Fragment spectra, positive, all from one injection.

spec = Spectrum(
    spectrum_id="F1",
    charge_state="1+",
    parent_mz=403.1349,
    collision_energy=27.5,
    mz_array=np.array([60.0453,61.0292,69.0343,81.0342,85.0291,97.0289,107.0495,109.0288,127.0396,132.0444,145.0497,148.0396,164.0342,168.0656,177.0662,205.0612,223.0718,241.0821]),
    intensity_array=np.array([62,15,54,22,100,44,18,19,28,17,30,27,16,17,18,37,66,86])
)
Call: The ion is C16H23N2O10+.
Peak formulas, by exact mass: 60.0453 C2H6NO+ | 61.0292 C2H5O2+ | 69.0343 C4H5O+ | 81.0342 C5H5O+ | 85.0291 C4H5O2+ | 97.0289 C5H5O2+ | 107.0495 C7H7O+ | 109.0288 C6H5O2+ | 127.0396 C6H7O3+ | 132.0444 C8H6NO+ | 145.0497 C6H9O4+ | 148.0396 C8H6NO2+ | 164.0342 C8H6NO3+ | 168.0656 C8H10NO3+ | 177.0662 C9H9N2O2+ | 205.0612 C10H9N2O3+ | 223.0718 C10H11N2O4+ | 241.0821 C10H13N2O5+

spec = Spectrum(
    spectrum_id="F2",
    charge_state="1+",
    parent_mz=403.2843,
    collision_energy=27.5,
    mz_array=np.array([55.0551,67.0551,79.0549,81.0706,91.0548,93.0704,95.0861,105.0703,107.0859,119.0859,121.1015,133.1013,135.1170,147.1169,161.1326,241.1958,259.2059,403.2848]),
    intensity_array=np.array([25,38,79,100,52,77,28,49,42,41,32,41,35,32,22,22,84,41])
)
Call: The ion is C25H39O4+.
Peak formulas, by exact mass: 55.0551 C4H7+ | 67.0551 C5H7+ | 79.0549 C6H7+ | 81.0706 C6H9+ | 91.0548 C7H7+ | 93.0704 C7H9+ | 95.0861 C7H11+ | 105.0703 C8H9+ | 107.0859 C8H11+ | 119.0859 C9H11+ | 121.1015 C9H13+ | 133.1013 C10H13+ | 135.1170 C10H15+ | 147.1169 C11H15+ | 161.1326 C12H17+ | 241.1958 C18H25+ | 259.2059 C18H27O+ | 403.2848 C25H39O4+ precursor

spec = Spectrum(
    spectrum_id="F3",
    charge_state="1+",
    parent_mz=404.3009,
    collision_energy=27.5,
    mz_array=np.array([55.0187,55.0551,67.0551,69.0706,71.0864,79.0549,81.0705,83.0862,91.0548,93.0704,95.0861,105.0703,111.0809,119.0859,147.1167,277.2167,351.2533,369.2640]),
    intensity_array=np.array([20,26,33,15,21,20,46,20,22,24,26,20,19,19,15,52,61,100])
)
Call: Ion C21H42NO6+, likely [M+NH4]+ of C21H38O6; structure open.
Peak formulas, by exact mass: 55.0187 C3H3O+ | 55.0551 C4H7+ | 67.0551 C5H7+ | 69.0706 C5H9+ | 71.0864 C5H11+ | 79.0549 C6H7+ | 81.0705 C6H9+ | 83.0862 C6H11+ | 91.0548 C7H7+ | 93.0704 C7H9+ | 95.0861 C7H11+ | 105.0703 C8H9+ | 111.0809 C7H11O+ | 119.0859 C9H11+ | 147.1167 C11H15+ | 277.2167 C18H29O2+ | 351.2533 C21H35O4+ loss of 2 H2O + NH3 | 369.2640 C21H37O5+ loss of H2O + NH3

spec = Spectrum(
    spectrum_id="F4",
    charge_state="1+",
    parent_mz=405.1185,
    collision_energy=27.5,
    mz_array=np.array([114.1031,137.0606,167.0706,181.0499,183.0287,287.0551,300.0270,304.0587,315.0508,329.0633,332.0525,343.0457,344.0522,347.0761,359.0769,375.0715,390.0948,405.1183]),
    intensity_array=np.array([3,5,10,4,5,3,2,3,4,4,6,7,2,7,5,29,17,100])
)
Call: Ion C20H21O9+, likely [M+H]+ of C20H20O9; structure open. Class: Flavonoids.
Candidates for C20H20O9 [M+H]+, with the chance of each: 10% COc1cc(OC)c(-c2oc3c(O)c(OC)cc(O)c3c(=O)c2OC)cc1OC (in silico) | 90% other
Peak formulas, by exact mass: 137.0606 C8H9O2+ | 167.0706 C9H11O3+ | 181.0499 C9H9O4+ | 183.0287 C8H7O5+ | 287.0551 C15H11O6+ | 315.0508 C16H11O7+ loss of C4H10O2 | 332.0525 C16H12O8+• | 343.0457 C17H11O8+ loss of C3H10O | 347.0761 C17H15O8+ loss of C3H6O | 359.0769 C18H15O8+ loss of C2H6O | 375.0715 C18H15O9+ loss of C2H6 | 390.0948 C19H18O9+• | 405.1183 C20H21O9+ precursor

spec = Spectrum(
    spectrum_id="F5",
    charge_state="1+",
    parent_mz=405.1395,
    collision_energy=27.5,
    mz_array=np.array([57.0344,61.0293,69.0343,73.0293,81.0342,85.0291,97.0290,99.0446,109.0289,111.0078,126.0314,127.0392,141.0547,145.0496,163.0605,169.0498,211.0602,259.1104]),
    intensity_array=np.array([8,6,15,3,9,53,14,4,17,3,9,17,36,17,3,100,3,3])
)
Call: Ion C17H25O11+, likely [M+H]+ of C17H24O11; structure open.
Peak formulas, by exact mass: 57.0344 C3H5O+ | 61.0293 C2H5O2+ | 69.0343 C4H5O+ | 81.0342 C5H5O+ | 85.0291 C4H5O2+ | 97.0290 C5H5O2+ | 99.0446 C5H7O2+ | 109.0289 C6H5O2+ | 127.0392 C6H7O3+ | 141.0547 C7H9O3+ | 145.0496 C6H9O4+ | 169.0498 C8H9O4+

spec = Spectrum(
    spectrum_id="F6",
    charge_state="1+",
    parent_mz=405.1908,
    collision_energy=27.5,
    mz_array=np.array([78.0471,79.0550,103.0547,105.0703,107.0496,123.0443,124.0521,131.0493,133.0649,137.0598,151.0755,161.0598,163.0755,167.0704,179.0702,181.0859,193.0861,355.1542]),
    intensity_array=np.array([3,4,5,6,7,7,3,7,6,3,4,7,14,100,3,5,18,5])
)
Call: The ion is C22H29O7+.
Peak formulas, by exact mass: 103.0547 C8H7+ | 105.0703 C8H9+ | 107.0496 C7H7O+ | 123.0443 C7H7O2+ | 131.0493 C9H7O+ | 133.0649 C9H9O+ | 161.0598 C10H9O2+ | 163.0755 C10H11O2+ | 167.0704 C9H11O3+ | 181.0859 C10H13O3+ | 193.0861 C11H13O3+ | 355.1542 C21H23O5+ loss of CH6O2

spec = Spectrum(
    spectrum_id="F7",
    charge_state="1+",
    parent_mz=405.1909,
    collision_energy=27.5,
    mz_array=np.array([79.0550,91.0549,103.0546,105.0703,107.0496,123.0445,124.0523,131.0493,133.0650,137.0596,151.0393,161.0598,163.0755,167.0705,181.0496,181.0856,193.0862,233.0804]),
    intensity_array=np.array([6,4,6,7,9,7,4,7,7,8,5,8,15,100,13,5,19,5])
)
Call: The ion is C22H29O7+.
Peak formulas, by exact mass: 79.0550 C6H7+ | 91.0549 C7H7+ | 103.0546 C8H7+ | 105.0703 C8H9+ | 107.0496 C7H7O+ | 123.0445 C7H7O2+ | 131.0493 C9H7O+ | 133.0650 C9H9O+ | 137.0596 C8H9O2+ | 151.0393 C8H7O3+ | 161.0598 C10H9O2+ | 163.0755 C10H11O2+ | 167.0705 C9H11O3+ | 181.0496 C9H9O4+ | 181.0856 C10H13O3+ | 193.0862 C11H13O3+ | 233.0804 C13H13O4+

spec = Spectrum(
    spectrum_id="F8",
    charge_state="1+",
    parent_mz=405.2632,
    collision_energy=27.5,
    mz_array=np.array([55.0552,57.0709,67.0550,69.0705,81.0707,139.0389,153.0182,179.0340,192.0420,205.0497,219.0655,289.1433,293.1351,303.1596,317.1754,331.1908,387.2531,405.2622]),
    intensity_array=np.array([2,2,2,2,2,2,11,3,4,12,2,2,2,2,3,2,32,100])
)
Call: The ion is C24H37O5+.
Peak formulas, by exact mass: 55.0552 C4H7+ | 57.0709 C4H9+ | 67.0550 C5H7+ | 69.0705 C5H9+ | 81.0707 C6H9+ | 139.0389 C7H7O3+ | 153.0182 C7H5O4+ | 179.0340 C9H7O4+ | 192.0420 C10H8O4+• | 205.0497 C11H9O4+ | 219.0655 C12H11O4+ | 289.1433 C17H21O4+ | 303.1596 C18H23O4+ | 317.1754 C19H25O4+ loss of C5H12O | 331.1908 C20H27O4+ loss of C4H10O | 387.2531 C24H35O4+ loss of H2O | 405.2622 C24H37O5+ precursor

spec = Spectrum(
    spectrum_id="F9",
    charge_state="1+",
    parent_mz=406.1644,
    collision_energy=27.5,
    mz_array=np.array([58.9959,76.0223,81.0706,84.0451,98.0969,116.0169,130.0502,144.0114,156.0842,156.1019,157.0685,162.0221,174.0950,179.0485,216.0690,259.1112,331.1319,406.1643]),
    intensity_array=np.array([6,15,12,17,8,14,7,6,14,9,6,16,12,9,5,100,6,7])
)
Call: Ion C16H28N3O7S+, likely [M+H]+ of C16H27N3O7S; structure open. Class: Carboxylic acids and derivatives.
Candidates for C16H27N3O7S [M+H]+, with the chance of each: 30% CCCC(CC=O)SCC(NC(=O)CCC(N)C(=O)O)C(=O)NCC(=O)O | 70% other
Peak formulas, by exact mass: 58.9959 C2H3S+ | 76.0223 C2H6NS+ | 81.0706 C6H9+ | 84.0451 C4H6NO+ | 98.0969 C6H12N+ | 116.0169 C4H6NOS+ | 130.0502 C5H8NO3+ | 144.0114 C5H6NO2S+ | 156.0842 C8H14NS+ | 156.1019 C8H14NO2+ | 157.0685 C8H13OS+ | 162.0221 C5H8NO3S+ | 174.0950 C8H16NOS+ | 179.0485 C5H11N2O3S+ | 216.0690 C9H14NO3S+ | 259.1112 C11H19N2O3S+ | 331.1319 C14H23N2O5S+ loss of C2H5NO2 | 406.1643 C16H28N3O7S+ precursor

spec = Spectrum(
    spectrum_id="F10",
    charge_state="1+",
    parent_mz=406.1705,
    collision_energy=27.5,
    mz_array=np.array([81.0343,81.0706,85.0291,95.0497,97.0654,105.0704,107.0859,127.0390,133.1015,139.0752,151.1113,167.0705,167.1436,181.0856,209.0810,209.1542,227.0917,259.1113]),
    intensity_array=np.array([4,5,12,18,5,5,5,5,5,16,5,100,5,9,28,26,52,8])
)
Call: Ion C17H28NO10+, likely [M+NH4]+ of C17H24O10; structure open.
Peak formulas, by exact mass: 81.0343 C5H5O+ | 81.0706 C6H9+ | 85.0291 C4H5O2+ | 95.0497 C6H7O+ | 97.0654 C6H9O+ | 105.0704 C8H9+ | 107.0859 C8H11+ | 127.0390 C6H7O3+ | 133.1015 C10H13+ | 139.0752 C8H11O2+ | 151.1113 C10H15O+ | 167.0705 C9H11O3+ | 167.1436 C11H19O+ | 181.0856 C10H13O3+ | 209.0810 C11H13O4+ | 209.1542 C13H21O2+ | 227.0917 C11H15O5+

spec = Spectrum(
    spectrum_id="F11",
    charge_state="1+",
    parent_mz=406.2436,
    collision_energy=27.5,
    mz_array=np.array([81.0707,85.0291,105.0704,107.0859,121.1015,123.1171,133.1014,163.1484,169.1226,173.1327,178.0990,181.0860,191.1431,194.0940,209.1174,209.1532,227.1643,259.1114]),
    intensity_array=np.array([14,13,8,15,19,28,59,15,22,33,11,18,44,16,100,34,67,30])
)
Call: Ion C19H36NO8+, likely [M+NH4]+ of C19H32O8; structure open.
Candidates for C19H32O8 [M+NH4]+, with the chance of each: 25% CC(=O)CCC1=C(C)C(OC2OC(CO)C(O)C(O)C2O)C(O)CC1(C)C | 6% Icariside B8, CC(=O)CCC1=C(C)C(O)C(OC2OC(CO)C(O)C(O)C2O)CC1(C)C | 5% Ascleposide E, CC(=O)CCC1C2(C)COC1(C)CC(OC1OC(CO)C(O)C(O)C1O)C2 | 64% other
Peak formulas, by exact mass: 81.0707 C6H9+ | 85.0291 C4H5O2+ | 105.0704 C8H9+ | 107.0859 C8H11+ | 121.1015 C9H13+ | 123.1171 C9H15+ | 133.1014 C10H13+ | 163.1484 C12H19+ | 169.1226 C10H17O2+ | 173.1327 C13H17+ | 178.0990 C11H14O2+• | 181.0860 C10H13O3+ | 191.1431 C13H19O+ | 194.0940 C11H14O3+• | 209.1174 C12H17O3+ | 209.1532 C13H21O2+ | 227.1643 C13H23O3+

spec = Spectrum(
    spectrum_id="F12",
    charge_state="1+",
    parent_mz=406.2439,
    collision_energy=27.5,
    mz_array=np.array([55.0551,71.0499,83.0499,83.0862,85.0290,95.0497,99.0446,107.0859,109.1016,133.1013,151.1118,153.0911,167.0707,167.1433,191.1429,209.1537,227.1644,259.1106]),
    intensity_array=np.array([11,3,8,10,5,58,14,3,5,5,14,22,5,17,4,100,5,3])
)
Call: Ion C19H36NO8+, likely [M+NH4]+ of C19H32O8; structure open.
Peak formulas, by exact mass: 55.0551 C4H7+ | 83.0499 C5H7O+ | 83.0862 C6H11+ | 85.0290 C4H5O2+ | 95.0497 C6H7O+ | 99.0446 C5H7O2+ | 109.1016 C8H13+ | 133.1013 C10H13+ | 151.1118 C10H15O+ | 153.0911 C9H13O2+ | 167.0707 C9H11O3+ | 167.1433 C11H19O+ | 209.1537 C13H21O2+ | 227.1644 C13H23O3+

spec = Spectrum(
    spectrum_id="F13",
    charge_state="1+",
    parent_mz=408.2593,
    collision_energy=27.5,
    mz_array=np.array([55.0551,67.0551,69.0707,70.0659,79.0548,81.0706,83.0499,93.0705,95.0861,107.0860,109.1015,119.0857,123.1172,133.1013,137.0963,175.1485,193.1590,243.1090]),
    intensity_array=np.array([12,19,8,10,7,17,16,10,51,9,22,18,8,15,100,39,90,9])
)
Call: Ion C19H38NO8+, likely [M+NH4]+ of C19H34O8; structure open.
Peak formulas, by exact mass: 55.0551 C4H7+ | 67.0551 C5H7+ | 69.0707 C5H9+ | 79.0548 C6H7+ | 81.0706 C6H9+ | 83.0499 C5H7O+ | 93.0705 C7H9+ | 95.0861 C7H11+ | 107.0860 C8H11+ | 109.1015 C8H13+ | 119.0857 C9H11+ | 123.1172 C9H15+ | 133.1013 C10H13+ | 137.0963 C9H13O+ | 175.1485 C13H19+ | 193.1590 C13H21O+ | 243.1090 C8H19O8+

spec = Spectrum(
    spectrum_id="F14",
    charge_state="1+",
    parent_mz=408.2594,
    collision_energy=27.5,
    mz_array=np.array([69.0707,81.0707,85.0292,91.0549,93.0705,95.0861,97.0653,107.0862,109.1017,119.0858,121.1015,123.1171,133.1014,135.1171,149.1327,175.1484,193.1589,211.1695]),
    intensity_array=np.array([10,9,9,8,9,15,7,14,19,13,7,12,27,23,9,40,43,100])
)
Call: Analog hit: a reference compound | CC(=O)CCC1=C(C)C(OC2OC(CO)C(O)C(O)C2O)C(O)CC1(C)C | [M+NH4]+ | delta +2.0157 | +H2. So [M+NH4]+ of C19H34O8. Treat the relationship as a lead only.
Peak formulas, by exact mass: 69.0707 C5H9+ | 81.0707 C6H9+ | 85.0292 C4H5O2+ | 91.0549 C7H7+ | 93.0705 C7H9+ | 95.0861 C7H11+ | 97.0653 C6H9O+ | 107.0862 C8H11+ | 109.1017 C8H13+ | 119.0858 C9H11+ | 121.1015 C9H13+ | 123.1171 C9H15+ | 133.1014 C10H13+ | 135.1171 C10H15+ | 149.1327 C11H17+ | 175.1484 C13H19+ | 193.1589 C13H21O+ | 211.1695 C13H23O2+

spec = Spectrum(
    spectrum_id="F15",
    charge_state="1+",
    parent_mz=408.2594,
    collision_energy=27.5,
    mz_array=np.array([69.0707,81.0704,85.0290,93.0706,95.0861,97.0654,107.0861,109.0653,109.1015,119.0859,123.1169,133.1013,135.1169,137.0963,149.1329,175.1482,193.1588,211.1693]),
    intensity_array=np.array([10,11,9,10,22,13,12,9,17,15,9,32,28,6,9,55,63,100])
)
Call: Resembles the [M+NH4]+ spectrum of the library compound (CC(=O)CCC1=C(C)C(OC2OC(CO)C(O)C(O)C2O)C(O)CC1(C)C, m/z 406.2435); the precursor differs by +H2. Likely C19H34O8, observed as [M+NH4]+. The link is tentative.
Peak formulas, by exact mass: 69.0707 C5H9+ | 81.0704 C6H9+ | 85.0290 C4H5O2+ | 93.0706 C7H9+ | 95.0861 C7H11+ | 97.0654 C6H9O+ | 107.0861 C8H11+ | 109.0653 C7H9O+ | 109.1015 C8H13+ | 119.0859 C9H11+ | 123.1169 C9H15+ | 133.1013 C10H13+ | 135.1169 C10H15+ | 137.0963 C9H13O+ | 149.1329 C11H17+ | 175.1482 C13H19+ | 193.1588 C13H21O+ | 211.1693 C13H23O2+

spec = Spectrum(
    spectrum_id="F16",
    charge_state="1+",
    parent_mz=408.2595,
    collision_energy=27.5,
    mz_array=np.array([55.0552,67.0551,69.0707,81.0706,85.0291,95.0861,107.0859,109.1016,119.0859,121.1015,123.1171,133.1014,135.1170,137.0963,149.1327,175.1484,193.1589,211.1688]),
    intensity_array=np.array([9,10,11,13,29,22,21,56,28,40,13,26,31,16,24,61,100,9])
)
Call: Ion C19H38NO8+, likely [M+NH4]+ of C19H34O8; structure open.
Peak formulas, by exact mass: 55.0552 C4H7+ | 67.0551 C5H7+ | 69.0707 C5H9+ | 81.0706 C6H9+ | 85.0291 C4H5O2+ | 95.0861 C7H11+ | 107.0859 C8H11+ | 109.1016 C8H13+ | 119.0859 C9H11+ | 121.1015 C9H13+ | 123.1171 C9H15+ | 133.1014 C10H13+ | 135.1170 C10H15+ | 137.0963 C9H13O+ | 149.1327 C11H17+ | 175.1484 C13H19+ | 193.1589 C13H21O+ | 211.1688 C13H23O2+

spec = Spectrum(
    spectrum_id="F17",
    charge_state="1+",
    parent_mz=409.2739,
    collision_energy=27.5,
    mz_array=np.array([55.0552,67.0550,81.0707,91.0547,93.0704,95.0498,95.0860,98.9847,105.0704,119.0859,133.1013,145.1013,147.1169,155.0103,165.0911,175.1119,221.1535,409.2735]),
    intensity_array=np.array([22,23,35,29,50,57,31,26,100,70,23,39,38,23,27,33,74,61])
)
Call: The ion is C27H37O3+.
Peak formulas, by exact mass: 55.0552 C4H7+ | 67.0550 C5H7+ | 81.0707 C6H9+ | 91.0547 C7H7+ | 93.0704 C7H9+ | 95.0498 C6H7O+ | 95.0860 C7H11+ | 105.0704 C8H9+ | 119.0859 C9H11+ | 133.1013 C10H13+ | 145.1013 C11H13+ | 147.1169 C11H15+ | 165.0911 C10H13O2+ | 175.1119 C12H15O+ | 221.1535 C14H21O2+ | 409.2735 C27H37O3+ precursor

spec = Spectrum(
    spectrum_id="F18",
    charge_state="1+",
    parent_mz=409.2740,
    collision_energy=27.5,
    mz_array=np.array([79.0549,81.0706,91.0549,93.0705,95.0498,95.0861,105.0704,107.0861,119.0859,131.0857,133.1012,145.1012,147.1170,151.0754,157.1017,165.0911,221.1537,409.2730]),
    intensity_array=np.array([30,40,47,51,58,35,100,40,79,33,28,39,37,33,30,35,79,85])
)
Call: The ion is C27H37O3+.
Peak formulas, by exact mass: 79.0549 C6H7+ | 81.0706 C6H9+ | 91.0549 C7H7+ | 93.0705 C7H9+ | 95.0498 C6H7O+ | 95.0861 C7H11+ | 105.0704 C8H9+ | 107.0861 C8H11+ | 119.0859 C9H11+ | 131.0857 C10H11+ | 133.1012 C10H13+ | 145.1012 C11H13+ | 147.1170 C11H15+ | 151.0754 C9H11O2+ | 157.1017 C12H13+ | 165.0911 C10H13O2+ | 221.1537 C14H21O2+ | 409.2730 C27H37O3+ precursor

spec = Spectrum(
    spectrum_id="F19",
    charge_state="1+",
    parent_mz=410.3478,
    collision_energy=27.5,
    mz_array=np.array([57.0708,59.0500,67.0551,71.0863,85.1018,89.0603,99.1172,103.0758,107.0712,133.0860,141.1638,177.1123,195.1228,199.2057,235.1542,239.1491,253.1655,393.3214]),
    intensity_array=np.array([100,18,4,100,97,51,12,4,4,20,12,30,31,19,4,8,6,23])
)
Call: Ion C21H48NO6+, likely [M+NH4]+ of C21H44O6; structure open. Class: Organooxygen compounds.
Candidates for C21H44O6 [M+NH4]+, with the chance of each: 9% CCCCCCCCCCOCC(C)OCCOCCOCCOCCO (in silico) | 5% CCCCCCCCCCOCCCOCCOCCOCCOCCO (in silico) | 86% other
Peak formulas, by exact mass: 57.0708 C4H9+ | 59.0500 C3H7O+ | 71.0863 C5H11+ | 85.1018 C6H13+ | 99.1172 C7H15+ | 103.0758 C5H11O2+ | 107.0712 C4H11O3+ | 141.1638 C10H21+ | 195.1228 C8H19O5+ | 199.2057 C13H27O+ | 239.1491 C10H23O6+ | 253.1655 C11H25O6+ | 393.3214 C21H45O6+ loss of NH3

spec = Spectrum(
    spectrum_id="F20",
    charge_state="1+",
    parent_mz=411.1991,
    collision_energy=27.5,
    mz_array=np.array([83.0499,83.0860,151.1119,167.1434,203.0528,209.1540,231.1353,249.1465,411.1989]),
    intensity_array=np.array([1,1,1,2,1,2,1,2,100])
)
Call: Ion C19H32NaO8+, likely [M+Na]+ of C19H32O8; structure open.
Peak formulas, by exact mass: 83.0499 C5H7O+ | 83.0860 C6H11+ | 151.1119 C10H15O+ | 167.1434 C11H19O+ | 203.0528 C6H12NaO6+ | 209.1540 C13H21O2+ | 231.1353 C13H20NaO2+ | 249.1465 C13H22NaO3+ | 411.1989 C19H32NaO8+ precursor

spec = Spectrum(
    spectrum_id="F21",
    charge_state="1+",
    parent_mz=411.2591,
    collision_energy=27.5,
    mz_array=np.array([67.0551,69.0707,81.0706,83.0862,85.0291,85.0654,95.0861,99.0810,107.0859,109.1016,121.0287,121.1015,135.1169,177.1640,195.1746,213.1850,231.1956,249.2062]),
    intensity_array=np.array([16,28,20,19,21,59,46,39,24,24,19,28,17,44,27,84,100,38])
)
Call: Ion C19H39O9+, likely [M+H]+ of C19H38O9; structure open.
Peak formulas, by exact mass: 67.0551 C5H7+ | 69.0707 C5H9+ | 81.0706 C6H9+ | 83.0862 C6H11+ | 85.0291 C4H5O2+ | 85.0654 C5H9O+ | 95.0861 C7H11+ | 99.0810 C6H11O+ | 107.0859 C8H11+ | 109.1016 C8H13+ | 121.0287 C7H5O2+ | 121.1015 C9H13+ | 135.1169 C10H15+ | 177.1640 C13H21+ | 195.1746 C13H23O+ | 213.1850 C13H25O2+ | 231.1956 C13H27O3+ | 249.2062 C13H29O4+

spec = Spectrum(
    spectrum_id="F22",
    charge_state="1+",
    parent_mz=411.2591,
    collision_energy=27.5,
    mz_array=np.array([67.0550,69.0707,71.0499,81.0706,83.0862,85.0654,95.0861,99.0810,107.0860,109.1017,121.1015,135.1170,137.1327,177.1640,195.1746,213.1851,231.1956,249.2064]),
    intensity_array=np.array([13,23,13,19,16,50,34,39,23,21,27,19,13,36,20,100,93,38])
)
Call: The ion is C19H39O9+. Class: Fatty Acyls.
Peak formulas, by exact mass: 67.0550 C5H7+ | 69.0707 C5H9+ | 71.0499 C4H7O+ | 81.0706 C6H9+ | 83.0862 C6H11+ | 85.0654 C5H9O+ | 95.0861 C7H11+ | 99.0810 C6H11O+ | 107.0860 C8H11+ | 109.1017 C8H13+ | 121.1015 C9H13+ | 135.1170 C10H15+ | 137.1327 C10H17+ | 177.1640 C13H21+ | 195.1746 C13H23O+ | 213.1851 C13H25O2+ | 231.1956 C13H27O3+ | 249.2064 C13H29O4+

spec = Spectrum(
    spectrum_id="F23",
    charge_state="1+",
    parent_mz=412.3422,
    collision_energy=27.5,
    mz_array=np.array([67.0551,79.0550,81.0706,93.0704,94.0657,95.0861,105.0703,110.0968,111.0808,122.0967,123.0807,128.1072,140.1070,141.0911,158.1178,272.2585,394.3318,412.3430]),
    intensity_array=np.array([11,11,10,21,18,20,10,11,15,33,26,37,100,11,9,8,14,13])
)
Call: The ion is C24H46NO4+.
Peak formulas, by exact mass: 67.0551 C5H7+ | 79.0550 C6H7+ | 81.0706 C6H9+ | 93.0704 C7H9+ | 94.0657 C6H8N+ | 95.0861 C7H11+ | 105.0703 C8H9+ | 110.0968 C7H12N+ | 111.0808 C7H11O+ | 122.0967 C8H12N+ | 123.0807 C8H11O+ | 128.1072 C7H14NO+ | 140.1070 C8H14NO+ | 141.0911 C8H13O2+ | 158.1178 C8H16NO2+ | 272.2585 C16H34NO2+ | 394.3318 C24H44NO3+ loss of H2O | 412.3430 C24H46NO4+ precursor

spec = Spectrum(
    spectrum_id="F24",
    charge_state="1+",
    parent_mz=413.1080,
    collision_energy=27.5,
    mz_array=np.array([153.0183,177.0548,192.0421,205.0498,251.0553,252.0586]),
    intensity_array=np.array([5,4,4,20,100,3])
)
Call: The ion is C18H21O11+.
Peak formulas, by exact mass: 153.0183 C7H5O4+ | 205.0498 C11H9O4+ | 251.0553 C12H11O6+

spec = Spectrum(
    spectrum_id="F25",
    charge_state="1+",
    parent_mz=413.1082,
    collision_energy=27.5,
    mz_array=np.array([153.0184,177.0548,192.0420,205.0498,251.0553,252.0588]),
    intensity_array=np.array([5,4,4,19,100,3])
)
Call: The ion is C18H21O11+.
Peak formulas, by exact mass: 153.0184 C7H5O4+ | 177.0548 C10H9O3+ | 205.0498 C11H9O4+ | 251.0553 C12H11O6+

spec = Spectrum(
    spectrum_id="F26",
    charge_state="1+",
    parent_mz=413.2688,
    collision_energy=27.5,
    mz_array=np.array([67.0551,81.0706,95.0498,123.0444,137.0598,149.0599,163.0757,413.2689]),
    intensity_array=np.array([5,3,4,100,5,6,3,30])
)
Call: Ion C26H37O4+, likely [M+H]+ of C26H36O4; structure open. Class: Phenols.
Candidates for C26H36O4 [M+H]+, with the chance of each: 30% Oc1cc(O)cc(CCCC=CCCCCCCCCCc2cc(O)cc(O)c2)c1 | 70% other
Peak formulas, by exact mass: 67.0551 C5H7+ | 95.0498 C6H7O+ | 123.0444 C7H7O2+ | 137.0598 C8H9O2+ | 149.0599 C9H9O2+ | 413.2689 C26H37O4+ precursor

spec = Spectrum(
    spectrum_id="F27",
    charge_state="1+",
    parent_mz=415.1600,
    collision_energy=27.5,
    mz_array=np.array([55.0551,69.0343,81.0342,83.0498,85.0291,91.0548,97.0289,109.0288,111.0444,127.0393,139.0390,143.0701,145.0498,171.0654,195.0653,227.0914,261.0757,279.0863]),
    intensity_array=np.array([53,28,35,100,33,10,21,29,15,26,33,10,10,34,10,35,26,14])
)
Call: Ion C19H27O10+, likely [M+H]+ of C19H26O10; structure open.
Candidates for C19H26O10 [M+H]+, with the chance of each: 20% CC=C(C)C(=O)OCC1OC(Oc2cc(O)c(OC)c(OC)c2)C(O)C(O)C1O (in silico) | 80% other
Peak formulas, by exact mass: 55.0551 C4H7+ | 69.0343 C4H5O+ | 81.0342 C5H5O+ | 83.0498 C5H7O+ | 85.0291 C4H5O2+ | 91.0548 C7H7+ | 97.0289 C5H5O2+ | 109.0288 C6H5O2+ | 111.0444 C6H7O2+ | 127.0393 C6H7O3+ | 139.0390 C7H7O3+ | 143.0701 C7H11O3+ | 145.0498 C6H9O4+ | 171.0654 C8H11O4+ | 195.0653 C10H11O4+ | 227.0914 C11H15O5+ | 279.0863 C14H15O6+

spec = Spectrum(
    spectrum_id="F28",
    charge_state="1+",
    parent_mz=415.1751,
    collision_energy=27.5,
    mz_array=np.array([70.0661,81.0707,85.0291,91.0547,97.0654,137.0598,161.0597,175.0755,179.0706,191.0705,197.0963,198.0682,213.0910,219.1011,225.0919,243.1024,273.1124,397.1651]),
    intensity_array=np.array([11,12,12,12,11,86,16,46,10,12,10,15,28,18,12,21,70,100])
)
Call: Precursor ion composition C23H27O7+; no structure assigned.
Peak formulas, by exact mass: 81.0707 C6H9+ | 85.0291 C4H5O2+ | 91.0547 C7H7+ | 97.0654 C6H9O+ | 137.0598 C8H9O2+ | 161.0597 C10H9O2+ | 175.0755 C11H11O2+ | 179.0706 C10H11O3+ | 191.0705 C11H11O3+ | 197.0963 C14H13O+ | 198.0682 C13H10O2+• | 213.0910 C14H13O2+ | 219.1011 C13H15O3+ | 225.0919 C15H13O2+ | 243.1024 C15H15O3+ | 273.1124 C16H17O4+ | 397.1651 C23H25O6+ loss of H2O

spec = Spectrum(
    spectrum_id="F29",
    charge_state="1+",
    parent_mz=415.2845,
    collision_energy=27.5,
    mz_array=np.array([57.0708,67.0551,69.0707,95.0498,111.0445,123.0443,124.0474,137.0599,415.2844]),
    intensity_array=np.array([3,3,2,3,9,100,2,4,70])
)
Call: Ion C26H39O4+, likely [M+H]+ of C26H38O4; structure open. Class: Phenols.
Candidates for C26H38O4 [M+H]+, with the chance of each: 30% bisnorstriatol, Oc1cc(O)cc(CCCCCCCCCCCCCCc2cc(O)cc(O)c2)c1 | 6% Gerronemin C, Oc1cccc(CCCCCCCCCCCCCCc2cccc(O)c2O)c1O | 3% Cc1c(O)cc(CCCCCCCCCCCCCc2cc(O)cc(O)c2)cc1O (in silico) | 61% other
Peak formulas, by exact mass: 111.0445 C6H7O2+ | 123.0443 C7H7O2+ | 415.2844 C26H39O4+ precursor

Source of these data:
Organism listed for the study: Macadamia ternifolia
Acquired on: Q Exactive
Title: Reference metabolome of Macadamia ternifolia, several tissues, redundant spectra removed
